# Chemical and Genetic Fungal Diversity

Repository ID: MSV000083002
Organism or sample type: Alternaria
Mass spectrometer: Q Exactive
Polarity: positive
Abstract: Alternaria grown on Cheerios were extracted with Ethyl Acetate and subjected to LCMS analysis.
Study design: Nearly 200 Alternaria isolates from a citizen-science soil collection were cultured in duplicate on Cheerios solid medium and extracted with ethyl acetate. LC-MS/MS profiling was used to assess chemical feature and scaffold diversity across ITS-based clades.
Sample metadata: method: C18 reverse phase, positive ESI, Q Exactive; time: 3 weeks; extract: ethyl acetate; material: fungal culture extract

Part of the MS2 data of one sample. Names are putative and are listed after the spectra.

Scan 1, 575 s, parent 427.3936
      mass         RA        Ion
   67.0544        151    C5H7+
   69.0700        275    C5H9+
   71.0493        146   C4H7O+
   81.0700        664    C6H9+
   83.0855        265   C6H11+
   93.0699        192    C7H9+
   95.0856        837   C7H11+
   97.1013        155   C7H13+
  107.0856        362   C8H11+
  109.1013        999   C8H13+
  119.0857        127   C9H11+
  121.1013        414   C9H13+
  123.1169        553   C9H15+
  127.1118        274  C8H15O+
  135.1170        527  C10H15+
  137.1327        381  C10H17+
  147.1168        169  C11H15+
  149.1326        553  C11H17+
  161.1326        207  C12H17+
  163.1482        348  C12H19+
  175.1482        183  C13H19+
  177.1639        289  C13H21+
  189.1640        152  C14H21+
  191.1795        194  C14H23+
  203.1797        139  C15H23+
  217.1951        188  C16H25+
  231.2109        208  C17H27+
  427.3947        504 precursor
Scan 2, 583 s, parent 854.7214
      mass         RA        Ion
   67.0544        628    C5H7+
   69.0700        125    C5H9+
   81.0700        999    C6H9+
   83.0856        108   C6H11+
   93.0699         99    C7H9+
   95.0856        888   C7H11+
   97.1013         99   C7H13+
  107.0855         89   C8H11+
  109.1013        673   C8H13+
  119.0856         60   C9H11+
  121.1013        133   C9H13+
  123.1168        532   C9H15+
  131.0856         58  C10H11+
  133.1013         79  C10H13+
  135.1169        108  C10H15+
  137.1326        243  C10H17+
  147.1170         88  C11H15+
  149.1325         77  C11H17+
  151.1480         60  C11H19+
  161.1326         78  C12H17+
  173.1327        106  C13H17+
  187.1482         78  C14H19+
  209.1537         77 C13H21O2+
  223.1693         76 C14H23O2+
  243.2107         90  C18H27+
  261.2213        122 C18H29O+
  279.2319        891 C18H31O2+
  280.2355         99
Scan 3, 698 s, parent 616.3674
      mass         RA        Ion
   55.0547         36    C4H7+
   67.0545         76    C5H7+
   68.0685         14
   69.0700         56    C5H9+
   79.0544         24    C6H7+
   81.0702        161    C6H9+
   83.0857         39   C6H11+
   91.0545         18    C7H7+
   93.0700         63    C7H9+
   95.0856        168   C7H11+
   97.1010         17   C7H13+
  105.0702         25    C8H9+
  107.0858         26   C8H11+
  109.1014         65   C8H13+
  119.0855         17   C9H11+
  121.1012         38   C9H13+
  123.1166         26   C9H15+
  133.1013         31  C10H13+
  135.1165         26  C10H15+
  147.1174         18  C11H15+
  147.9498         15
  161.1330         18  C12H17+
  203.8753         15
  206.9841         16
  220.9749         16
  337.2738         18 C21H37O3+
  616.3672        999 precursor
Scan 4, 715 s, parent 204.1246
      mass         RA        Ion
   81.0448        112  C4H5N2+
   95.0603        124  C5H7N2+
   97.0760         85  C5H9N2+
  110.0716        101 C5H8N3+ loss of C5H6N2
  113.9638        102
  120.0554         80 C6H6N3+ loss of C4H8N2
  122.0714        430 C6H8N3+ loss of C4H6N2
  124.0874        115 C6H10N3+ loss of C4H4N2
  131.9744         94
  136.0871        183 C7H10N3+ loss of C3H4N2
  144.0806        220
  145.0645        146
  146.0716         92 C8H8N3+ loss of C2H6N2
  154.9903        102
  161.0824        216 C8H9N4+ loss of C2H5N
  162.0544         81
  162.0763        105
  162.0862        160
  162.1025        164 C9H12N3+ loss of CH2N2
  163.0390        146
  163.0610        108
  163.0753        180
  163.0978        999 C8H11N4+ loss of C2H3N
  164.1048        134 C8H12N4+•
  177.1134         77
  187.0752        186
  187.0979        154 C10H11N4+ loss of NH3
  204.1241        819 precursor
Scan 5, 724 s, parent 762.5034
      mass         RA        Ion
   67.0544        136    C5H7+
   69.0700         49    C5H9+
   81.0700        185    C6H9+
   83.0856         42   C6H11+
   86.0965         76  C5H12N+
   93.0700         51    C7H9+
   95.0856        143   C7H11+
  109.1013         73   C8H13+
  120.9662        988
  123.1169         47   C9H15+
  124.9377         45
  145.9979         45 C2H6NNaO3P+
  164.0084        999 C2H8NNaO4P+
  184.0735        787
  185.0771        122
  205.0350         43
  306.2794         54 C20H36NO+
  337.2738         89 C21H37O3+
  426.2383        108 C20H38NNaO5P+
  439.2219         63 C21H37NaO6P+
  457.2328        213 C21H39NaO7P+
  599.5041        122 C39H67O4+
  600.5069         37
  621.4849        310 C39H66NaO4+
  622.4883         94
  719.4615        145 C39H69NaO8P+ loss of C2H5N
  720.4656         44
  762.5011        290 precursor

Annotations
1 (427.3936): C30H51O+; most likely C30H50O as [M+H]+. No structure assigned.
Ranked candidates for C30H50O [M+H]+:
Friedelin, CC1C(=O)CCC2C1(C)CCC1C2(C)CCC2(C)C3CC(C)(C)CCC3(C)CCC12C (0.30)
Germanicol, CC1(C)C=C2C3CCC4C5(C)CCC(O)C(C)(C)C5CCC4(C)C3(C)CCC2(C)CC1 (0.08)
CC1C(=O)CCC2C1(C)CCC1(C)C3(C)CCC4(C)CCC(C)(C)CC4C3CCC21C (0.05)
CC1CC(C)(C)CC2C1CCC1(C)C3CCC4(C)C(C)C(=O)CCC4C3(C)CCC21C (0.03)
something else (0.54)
2 (854.7214): Best formula C54H92O6 as [M+NH4]+; not identified further.
3 (616.3674): C30H51N5NaO7+; most likely C30H51N5O7 as [M+Na]+. No structure assigned. This ion alone may not settle the call.
4 (204.1246): The ion is C10H14N5+.
5 (762.5034): The ion is C41H74NNaO8P+. Class: Glycerophospholipids.
